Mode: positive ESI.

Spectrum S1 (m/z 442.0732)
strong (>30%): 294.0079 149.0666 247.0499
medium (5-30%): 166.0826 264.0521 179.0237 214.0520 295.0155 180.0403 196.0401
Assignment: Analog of 5-hydroxyomeprazole (COc1ccc2[nH]c(S(=O)Cc3ncc(CO)c(OC)c3C)nc2c1); mass difference +79.9568, +O3S. Formula C17H19N3O7S2, [M+H]+. Treat the relationship as a lead only. tR 2.6 min.

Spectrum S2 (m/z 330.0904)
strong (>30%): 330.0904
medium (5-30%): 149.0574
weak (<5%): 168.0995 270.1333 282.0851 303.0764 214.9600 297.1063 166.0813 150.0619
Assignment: Ion formula C16H16N3O3S+; adduct and structure open. This ion alone may not settle the call. tR 2.3 min.

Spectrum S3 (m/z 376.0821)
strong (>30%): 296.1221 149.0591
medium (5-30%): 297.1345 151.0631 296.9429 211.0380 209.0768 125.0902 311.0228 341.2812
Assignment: Ion C16H19NNaO6S+, likely [M+Na]+ of C16H19NO6S; structure open. This ion alone may not settle the call. tR 3.1 min.

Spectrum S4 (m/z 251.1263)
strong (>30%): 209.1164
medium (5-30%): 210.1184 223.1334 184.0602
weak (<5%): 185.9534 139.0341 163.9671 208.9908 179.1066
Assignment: Ion formula C14H19O4+; adduct and structure open. tR 3.8 min.
Structure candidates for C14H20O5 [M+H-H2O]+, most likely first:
- CCCCCc1oc(CCC(=O)O)c(C(=O)O)c1C 0.25
- other 0.75

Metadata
Organism: Homo sapiens
Acquired on: maXis
This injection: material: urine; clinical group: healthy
Dataset: DrugMetabolism
Tags: fecal, urine, skin, healthy subjects, drug metabolism
